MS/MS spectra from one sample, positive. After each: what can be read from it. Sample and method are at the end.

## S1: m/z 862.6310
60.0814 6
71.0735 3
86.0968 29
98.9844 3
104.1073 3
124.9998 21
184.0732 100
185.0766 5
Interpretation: [M+H]+ of PC 42:6, C50H88NO8P (rule-based lipid annotation). Only the total of carbons and double bonds is known. Observed at 4.3 min.
Assigned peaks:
- m/z 184.0732 C5H15NO4P+
- m/z 124.9998 C2H6O4P+
- m/z 86.0968 C5H12N+
- m/z 60.0814 C3H10N+

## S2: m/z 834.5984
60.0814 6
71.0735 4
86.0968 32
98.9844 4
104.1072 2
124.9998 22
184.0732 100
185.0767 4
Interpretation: Fragments are those of a phosphatidylcholine. Mass fits PC 40:6, C48H84NO8P, as [M+H]+. Observed at 4.0 min.
Assigned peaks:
- m/z 184.0732 C5H15NO4P+
- m/z 124.9998 C2H6O4P+
- m/z 86.0968 C5H12N+
- m/z 60.0814 C3H10N+

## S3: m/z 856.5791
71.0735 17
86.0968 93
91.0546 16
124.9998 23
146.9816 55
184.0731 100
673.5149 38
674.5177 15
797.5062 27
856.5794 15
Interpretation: Ion formula C48H84NNaO8P+; adduct and structure open. Confidence 0.92. Observed at 4.0 min.
Assigned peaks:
- m/z 856.5794 C48H84NNaO8P+ (precursor)
- m/z 146.9816 C2H5NaO4P+
- m/z 91.0546 C7H7+
- m/z 86.0968 C5H12N+

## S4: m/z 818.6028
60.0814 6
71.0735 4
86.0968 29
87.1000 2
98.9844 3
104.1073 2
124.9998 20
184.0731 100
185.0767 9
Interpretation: Lipid: PC O-40:7 (C48H84NO7P, [M+H]+). Observed at 4.2 min.
Assigned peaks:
- m/z 184.0731 C5H15NO4P+
- m/z 124.9998 C2H6O4P+
- m/z 86.0968 C5H12N+
- m/z 60.0814 C3H10N+

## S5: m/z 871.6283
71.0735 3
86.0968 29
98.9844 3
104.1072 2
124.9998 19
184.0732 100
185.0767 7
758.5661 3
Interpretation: Unknown. Observed at 3.9 min.

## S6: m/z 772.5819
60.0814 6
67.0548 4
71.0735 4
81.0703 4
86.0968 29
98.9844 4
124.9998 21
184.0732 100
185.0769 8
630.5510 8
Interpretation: Ion formula C43H83NO8P+; adduct and structure open. Likely class: Glycerophospholipids. Confidence 0.99. Observed at 4.2 min.
Assigned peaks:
- m/z 184.0732 C5H15NO4P+
- m/z 124.9998 C2H6O4P+
- m/z 98.9844 H4O4P+
- m/z 86.0968 C5H12N+
- m/z 81.0703 C6H9+
- m/z 67.0548 C5H7+
- m/z 60.0814 C3H10N+

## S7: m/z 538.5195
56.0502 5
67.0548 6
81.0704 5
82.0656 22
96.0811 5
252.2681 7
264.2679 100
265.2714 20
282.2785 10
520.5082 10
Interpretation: Level 3: Cer 18:1;O2/16:0 | C34H67NO3 | [M+H]+. Observed at 4.1 min.
Assigned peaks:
- m/z 520.5082 C34H66NO2+ (H2O lost)
- m/z 282.2785 C18H36NO+
- m/z 264.2679 C18H34N+
- m/z 252.2681 C17H34N+
- m/z 96.0811 C6H10N+
- m/z 82.0656 C5H8N+
- m/z 81.0704 C6H9+
- m/z 67.0548 C5H7+
- m/z 56.0502 C3H6N+

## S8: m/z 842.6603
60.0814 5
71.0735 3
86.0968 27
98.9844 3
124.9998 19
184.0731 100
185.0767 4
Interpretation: Lipid: PC 40:2 (C48H92NO8P, [M+H]+). Sum composition; the individual chains are not resolved. Observed at 4.1 min.
Assigned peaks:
- m/z 184.0731 C5H15NO4P+
- m/z 124.9998 C2H6O4P+
- m/z 86.0968 C5H12N+
- m/z 60.0814 C3H10N+

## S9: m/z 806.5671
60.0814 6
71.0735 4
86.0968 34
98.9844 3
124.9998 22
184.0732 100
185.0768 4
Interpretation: phosphatidylcholine; PC 38:6; C46H80NO8P; [M+H]+. Only the total of carbons and double bonds is known. Observed at 4.0 min.
Assigned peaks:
- m/z 184.0732 C5H15NO4P+
- m/z 124.9998 C2H6O4P+
- m/z 86.0968 C5H12N+
- m/z 60.0814 C3H10N+

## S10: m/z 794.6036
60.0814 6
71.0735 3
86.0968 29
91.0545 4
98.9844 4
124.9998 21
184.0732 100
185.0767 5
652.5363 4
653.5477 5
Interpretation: ether phosphatidylcholine; PC O-38:5; C46H84NO7P; [M+H]+. Observed at 4.2 min.
Assigned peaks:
- m/z 653.5477 C36H78O7P+ (C10H7N lost)
- m/z 184.0732 C5H15NO4P+
- m/z 124.9998 C2H6O4P+
- m/z 86.0968 C5H12N+
- m/z 60.0814 C3H10N+

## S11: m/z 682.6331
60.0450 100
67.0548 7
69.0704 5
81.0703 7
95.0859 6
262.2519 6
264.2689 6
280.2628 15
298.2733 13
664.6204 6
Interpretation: Likely formula C42H83NO5 ([M+H]+, ion C42H84NO5+). Confidence 0.98. Observed at 4.2 min.
Assigned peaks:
- m/z 298.2733 C18H36NO2+
- m/z 280.2628 C18H34NO+
- m/z 264.2689 C18H34N+
- m/z 95.0859 C7H11+
- m/z 81.0703 C6H9+
- m/z 69.0704 C5H9+
- m/z 67.0548 C5H7+
- m/z 60.0450 C2H6NO+

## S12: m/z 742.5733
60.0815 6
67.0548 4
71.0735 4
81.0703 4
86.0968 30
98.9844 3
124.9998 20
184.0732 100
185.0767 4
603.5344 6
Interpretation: [M+H]+ of PC O-34:3, C42H80NO7P (rule-based lipid annotation). Observed at 4.1 min.
Assigned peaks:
- m/z 603.5344 C39H71O4+ (C3H10NO3P lost)
- m/z 184.0732 C5H15NO4P+
- m/z 124.9998 C2H6O4P+
- m/z 86.0968 C5H12N+
- m/z 60.0815 C3H10N+

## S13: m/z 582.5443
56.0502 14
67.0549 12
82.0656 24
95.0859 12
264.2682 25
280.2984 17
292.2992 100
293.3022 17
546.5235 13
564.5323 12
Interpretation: Lipid Cer 36:1;O3 (C36H71NO4, [M+H]+); chains and positions are not fixed. Confidence 0.95. Observed at 4.2 min.
Assigned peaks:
- m/z 546.5235 C36H68NO2+ (2 H2O lost)
- m/z 292.2992 C20H38N+
- m/z 264.2682 C18H34N+
- m/z 95.0859 C7H11+
- m/z 82.0656 C5H8N+
- m/z 67.0549 C5H7+
- m/z 56.0502 C3H6N+

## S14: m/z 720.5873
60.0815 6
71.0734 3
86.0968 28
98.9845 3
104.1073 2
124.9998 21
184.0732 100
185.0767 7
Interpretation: [M+H]+ of PC O-32:0, C40H82NO7P (rule-based lipid annotation). Observed at 3.9 min.
Assigned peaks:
- m/z 184.0732 C5H15NO4P+
- m/z 124.9998 C2H6O4P+
- m/z 86.0968 C5H12N+
- m/z 60.0815 C3H10N+

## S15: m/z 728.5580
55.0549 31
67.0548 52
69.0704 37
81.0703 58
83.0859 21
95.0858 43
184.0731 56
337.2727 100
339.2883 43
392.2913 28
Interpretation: Ion formula C41H79NO7P+; adduct and structure open. Likely class: Glycerophospholipids. Confidence 0.94. Observed at 4.3 min.
Assigned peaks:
- m/z 392.2913 C20H43NO4P+
- m/z 339.2883 C21H39O3+
- m/z 337.2727 C21H37O3+
- m/z 184.0731 C5H15NO4P+
- m/z 95.0858 C7H11+
- m/z 83.0859 C6H11+
- m/z 81.0703 C6H9+
- m/z 69.0704 C5H9+
- m/z 67.0548 C5H7+
- m/z 55.0549 C4H7+

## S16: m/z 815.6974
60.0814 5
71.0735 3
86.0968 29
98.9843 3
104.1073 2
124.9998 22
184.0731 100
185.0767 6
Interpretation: Level 3: SM 42:1;O2 | C47H95N2O6P | [M+H]+. Observed at 4.0 min.
Assigned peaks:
- m/z 184.0731 C5H15NO4P+
- m/z 124.9998 C2H6O4P+
- m/z 86.0968 C5H12N+
- m/z 60.0814 C3H10N+

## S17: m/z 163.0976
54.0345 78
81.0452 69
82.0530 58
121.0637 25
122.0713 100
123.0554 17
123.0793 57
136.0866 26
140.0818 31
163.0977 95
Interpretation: Ion formula C8H11N4+; adduct and structure open. Confidence 1.00. Observed at 4.0 min.
Assigned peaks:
- m/z 163.0977 C8H11N4+ (precursor)
- m/z 136.0866 C7H10N3+ (HCN lost)
- m/z 123.0793 C6H9N3+•
- m/z 122.0713 C6H8N3+ (C2H3N lost)
- m/z 121.0637 C6H7N3+•
- m/z 81.0452 C4H5N2+ (C4H6N2 lost)
- m/z 54.0345 C3H4N+ (C5H7N3 lost)

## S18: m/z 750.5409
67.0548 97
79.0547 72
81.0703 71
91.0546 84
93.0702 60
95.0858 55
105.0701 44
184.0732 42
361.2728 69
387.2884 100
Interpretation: Ion formula C43H77NO7P+; adduct and structure open. Confidence 0.96. Observed at 4.0 min.
Assigned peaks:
- m/z 387.2884 C25H39O3+
- m/z 361.2728 C23H37O3+
- m/z 184.0732 C5H15NO4P+
- m/z 105.0701 C8H9+
- m/z 95.0858 C7H11+
- m/z 93.0702 C7H9+
- m/z 91.0546 C7H7+
- m/z 81.0703 C6H9+
- m/z 79.0547 C6H7+
- m/z 67.0548 C5H7+

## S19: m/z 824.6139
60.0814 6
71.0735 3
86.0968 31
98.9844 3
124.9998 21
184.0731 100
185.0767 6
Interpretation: Ion formula C47H87NO8P+; adduct and structure open. Likely class: Glycerophospholipids. Confidence 0.99. Observed at 4.4 min.
Assigned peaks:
- m/z 184.0731 C5H15NO4P+
- m/z 124.9998 C2H6O4P+
- m/z 86.0968 C5H12N+
- m/z 60.0814 C3H10N+

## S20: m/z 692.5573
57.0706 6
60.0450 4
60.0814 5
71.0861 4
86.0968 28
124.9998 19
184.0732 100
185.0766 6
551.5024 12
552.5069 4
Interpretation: ether phosphatidylcholine; PC O-30:0; C38H78NO7P; [M+H]+. Sum composition; the individual chains are not resolved. Observed at 4.1 min.
Assigned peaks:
- m/z 551.5024 C35H67O4+ (C3H12NO3P lost)
- m/z 184.0732 C5H15NO4P+
- m/z 124.9998 C2H6O4P+
- m/z 86.0968 C5H12N+
- m/z 60.0814 C3H10N+
- m/z 60.0450 C2H6NO+
- m/z 57.0706 C4H9+

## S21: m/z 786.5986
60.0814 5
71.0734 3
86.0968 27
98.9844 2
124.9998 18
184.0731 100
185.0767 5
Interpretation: Lipid: PC 36:2 (C44H84NO8P, [M+H]+). Observed at 4.3 min.
Assigned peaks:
- m/z 184.0731 C5H15NO4P+
- m/z 124.9998 C2H6O4P+
- m/z 86.0968 C5H12N+
- m/z 60.0814 C3H10N+

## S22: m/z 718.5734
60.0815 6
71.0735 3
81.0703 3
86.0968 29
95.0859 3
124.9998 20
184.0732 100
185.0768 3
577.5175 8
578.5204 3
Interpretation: Lipid: PC O-32:1 (C40H80NO7P, [M+H]+). Observed at 4.3 min.
Assigned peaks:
- m/z 577.5175 C37H69O4+ (C3H12NO3P lost)
- m/z 184.0732 C5H15NO4P+
- m/z 124.9998 C2H6O4P+
- m/z 86.0968 C5H12N+
- m/z 60.0815 C3H10N+

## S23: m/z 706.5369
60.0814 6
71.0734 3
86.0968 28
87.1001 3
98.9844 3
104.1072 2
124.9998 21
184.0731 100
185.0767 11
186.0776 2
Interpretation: Fragments are those of a phosphatidylcholine. Mass fits PC 30:0, C38H76NO8P, as [M+H]+. Observed at 4.0 min.
Assigned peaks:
- m/z 184.0731 C5H15NO4P+
- m/z 124.9998 C2H6O4P+
- m/z 86.0968 C5H12N+
- m/z 60.0814 C3H10N+

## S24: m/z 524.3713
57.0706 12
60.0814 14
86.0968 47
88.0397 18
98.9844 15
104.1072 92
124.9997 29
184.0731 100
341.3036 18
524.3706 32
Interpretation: lysophosphatidylcholine; LPC 18:0; C26H54NO7P; [M+H]+. Observed at 3.9 min.
Assigned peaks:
- m/z 524.3706 C26H55NO7P+ (precursor)
- m/z 184.0731 C5H15NO4P+
- m/z 124.9997 C2H6O4P+
- m/z 104.1072 C5H14NO+
- m/z 98.9844 H4O4P+
- m/z 88.0397 C3H6NO2+
- m/z 86.0968 C5H12N+
- m/z 60.0814 C3H10N+
- m/z 57.0706 C4H9+

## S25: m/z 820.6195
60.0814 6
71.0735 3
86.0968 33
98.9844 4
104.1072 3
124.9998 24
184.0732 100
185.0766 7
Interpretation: ether phosphatidylcholine; PC O-40:6; C48H86NO7P; [M+H]+. Observed at 4.4 min.
Assigned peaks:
- m/z 184.0732 C5H15NO4P+
- m/z 124.9998 C2H6O4P+
- m/z 98.9844 H4O4P+
- m/z 86.0968 C5H12N+
- m/z 60.0814 C3H10N+

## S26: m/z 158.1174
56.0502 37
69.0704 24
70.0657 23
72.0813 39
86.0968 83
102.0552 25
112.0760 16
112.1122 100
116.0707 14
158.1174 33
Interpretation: Likely formula C8H15NO2 ([M+H]+, ion C8H16NO2+). Confidence 0.86. Observed at 4.3 min.
Assigned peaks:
- m/z 158.1174 C8H16NO2+ (precursor)
- m/z 116.0707 C5H10NO2+ (C3H6 lost)
- m/z 112.1122 C7H14N+ (CH2O2 lost)
- m/z 112.0760 C6H10NO+ (C2H6O lost)
- m/z 102.0552 C4H8NO2+ (C4H8 lost)
- m/z 86.0968 C5H12N+ (C3H4O2 lost)
- m/z 72.0813 C4H10N+ (C4H6O2 lost)
- m/z 70.0657 C4H8N+ (C4H8O2 lost)
- m/z 69.0704 C5H9+ (C3H7NO2 lost)
- m/z 56.0502 C3H6N+ (C5H10O2 lost)
Chance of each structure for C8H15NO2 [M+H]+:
- 2-(ethenylamino)-4-methylpentanoic acid, C=CNC(CC(C)C)C(=O)O: 0.13
- 2-methyl-4-(2-methylpropyl)-1,3-oxazolidin-5-one, CC(C)CC1NC(C)OC1=O: 0.04
- not listed: 0.83

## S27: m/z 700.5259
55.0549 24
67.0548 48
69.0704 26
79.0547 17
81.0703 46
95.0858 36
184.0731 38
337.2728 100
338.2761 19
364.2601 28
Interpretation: Ion formula C39H75NO7P+; adduct and structure open. Confidence 1.00. Observed at 4.0 min.
Assigned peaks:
- m/z 364.2601 C18H39NO4P+
- m/z 337.2728 C21H37O3+
- m/z 184.0731 C5H15NO4P+
- m/z 95.0858 C7H11+
- m/z 81.0703 C6H9+
- m/z 79.0547 C6H7+
- m/z 69.0704 C5H9+
- m/z 67.0548 C5H7+
- m/z 55.0549 C4H7+

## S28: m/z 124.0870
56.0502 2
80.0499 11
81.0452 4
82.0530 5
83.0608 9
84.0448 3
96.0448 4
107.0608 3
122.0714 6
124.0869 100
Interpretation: Ion formula C6H10N3+; adduct and structure open. Likely class: Diazines. Confidence 1.00. Observed at 4.2 min.
Assigned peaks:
- m/z 124.0869 C6H10N3+ (precursor)
- m/z 107.0608 C6H7N2+ (NH3 lost)
- m/z 83.0608 C4H7N2+ (C2H3N lost)
- m/z 81.0452 C4H5N2+ (C2H5N lost)
- m/z 80.0499 C5H6N+ (CH4N2 lost)
- m/z 56.0502 C3H6N+ (C3H4N2 lost)

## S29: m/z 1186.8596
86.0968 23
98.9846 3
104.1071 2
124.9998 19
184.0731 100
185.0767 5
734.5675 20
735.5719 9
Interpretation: Not annotated. Observed at 4.1 min.

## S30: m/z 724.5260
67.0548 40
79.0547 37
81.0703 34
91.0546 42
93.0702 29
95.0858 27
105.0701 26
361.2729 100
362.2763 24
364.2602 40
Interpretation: Ion formula C41H75NO7P+; adduct and structure open. Confidence 1.00. Observed at 3.9 min.
Assigned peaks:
- m/z 364.2602 C18H39NO4P+
- m/z 361.2729 C23H37O3+
- m/z 105.0701 C8H9+
- m/z 95.0858 C7H11+
- m/z 93.0702 C7H9+
- m/z 91.0546 C7H7+
- m/z 81.0703 C6H9+
- m/z 79.0547 C6H7+
- m/z 67.0548 C5H7+

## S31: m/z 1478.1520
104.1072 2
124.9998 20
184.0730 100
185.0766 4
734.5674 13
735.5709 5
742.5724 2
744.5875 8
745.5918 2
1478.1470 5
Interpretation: Unassigned. Observed at 4.1 min.

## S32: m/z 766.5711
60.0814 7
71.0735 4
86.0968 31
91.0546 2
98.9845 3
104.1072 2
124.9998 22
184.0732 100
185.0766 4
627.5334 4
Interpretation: Lipid: PC O-36:5 (C44H80NO7P, [M+H]+). Observed at 4.0 min.
Assigned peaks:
- m/z 184.0732 C5H15NO4P+
- m/z 124.9998 C2H6O4P+
- m/z 86.0968 C5H12N+
- m/z 60.0814 C3H10N+

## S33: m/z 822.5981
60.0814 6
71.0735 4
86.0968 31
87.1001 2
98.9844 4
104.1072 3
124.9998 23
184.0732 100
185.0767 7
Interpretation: Ion formula C47H85NO8P+; adduct and structure open. Likely class: Glycerophospholipids. Confidence 0.99. Observed at 4.1 min.
Assigned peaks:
- m/z 184.0732 C5H15NO4P+
- m/z 124.9998 C2H6O4P+
- m/z 86.0968 C5H12N+
- m/z 60.0814 C3H10N+

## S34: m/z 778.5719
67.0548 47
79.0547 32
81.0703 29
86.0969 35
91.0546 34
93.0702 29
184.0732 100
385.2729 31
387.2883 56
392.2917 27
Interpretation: Ion formula C45H81NO7P+; adduct and structure open. Confidence 1.00. Observed at 4.3 min.
Assigned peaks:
- m/z 392.2917 C20H43NO4P+
- m/z 387.2883 C25H39O3+
- m/z 184.0732 C5H15NO4P+
- m/z 93.0702 C7H9+
- m/z 91.0546 C7H7+
- m/z 86.0969 C5H12N+
- m/z 81.0703 C6H9+
- m/z 79.0547 C6H7+
- m/z 67.0548 C5H7+

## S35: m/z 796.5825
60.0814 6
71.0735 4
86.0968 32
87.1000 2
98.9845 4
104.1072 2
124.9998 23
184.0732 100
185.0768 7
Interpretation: Ion formula C45H83NO8P+; adduct and structure open. Likely class: Glycerophospholipids. Confidence 0.94. Observed at 4.0 min.
Assigned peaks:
- m/z 184.0732 C5H15NO4P+
- m/z 124.9998 C2H6O4P+
- m/z 86.0968 C5H12N+
- m/z 60.0814 C3H10N+

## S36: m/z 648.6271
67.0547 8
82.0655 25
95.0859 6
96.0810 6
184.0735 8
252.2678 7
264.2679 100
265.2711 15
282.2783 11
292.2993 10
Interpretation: Fragments are those of a ceramide. Mass fits Cer 18:1;O2/24:1, C42H81NO3, as [M+H]+. Double-bond positions are not determined. Observed at 4.3 min.
Assigned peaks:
- m/z 292.2993 C20H38N+
- m/z 282.2783 C18H36NO+
- m/z 264.2679 C18H34N+
- m/z 252.2678 C17H34N+
- m/z 96.0810 C6H10N+
- m/z 95.0859 C7H11+
- m/z 82.0655 C5H8N+
- m/z 67.0547 C5H7+

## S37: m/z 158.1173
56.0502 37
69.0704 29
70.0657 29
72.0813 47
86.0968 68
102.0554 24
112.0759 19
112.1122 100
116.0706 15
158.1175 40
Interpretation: Likely formula C8H15NO2 ([M+H]+, ion C8H16NO2+). Confidence 0.85. Observed at 4.0 min.
Assigned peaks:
- m/z 158.1175 C8H16NO2+ (precursor)
- m/z 116.0706 C5H10NO2+ (C3H6 lost)
- m/z 112.1122 C7H14N+ (CH2O2 lost)
- m/z 112.0759 C6H10NO+ (C2H6O lost)
- m/z 102.0554 C4H8NO2+ (C4H8 lost)
- m/z 86.0968 C5H12N+ (C3H4O2 lost)
- m/z 72.0813 C4H10N+ (C4H6O2 lost)
- m/z 70.0657 C4H8N+ (C4H8O2 lost)
- m/z 69.0704 C5H9+ (C3H7NO2 lost)
- m/z 56.0502 C3H6N+ (C5H10O2 lost)
Chance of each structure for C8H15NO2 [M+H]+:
- 2-(ethenylamino)-4-methylpentanoic acid, C=CNC(CC(C)C)C(=O)O: 0.13
- 2-methyl-4-(2-methylpropyl)-1,3-oxazolidin-5-one, CC(C)CC1NC(C)OC1=O: 0.04
- not listed: 0.83

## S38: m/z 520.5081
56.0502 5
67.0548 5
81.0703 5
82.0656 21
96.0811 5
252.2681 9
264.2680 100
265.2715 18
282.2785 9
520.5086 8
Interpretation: Head-group and chain ions give ceramide: Cer 18:1;O2/16:0, C34H67NO3, [M+H-H2O]+. Observed at 4.1 min.
Assigned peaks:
- m/z 520.5086 C34H66NO2+ (precursor)
- m/z 282.2785 C18H36NO+
- m/z 264.2680 C18H34N+
- m/z 252.2681 C17H34N+
- m/z 96.0811 C6H10N+
- m/z 82.0656 C5H8N+
- m/z 81.0703 C6H9+
- m/z 67.0548 C5H7+
- m/z 56.0502 C3H6N+

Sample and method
Source: Mus musculus
Mass spectrometer: Q Exactive Plus
Material: oesophagus
Time: 17 days after infection
Method: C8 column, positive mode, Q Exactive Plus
Strain: C3H/HeJ
Health: acute Chagas disease
Treatment: infected, carnitine
Title: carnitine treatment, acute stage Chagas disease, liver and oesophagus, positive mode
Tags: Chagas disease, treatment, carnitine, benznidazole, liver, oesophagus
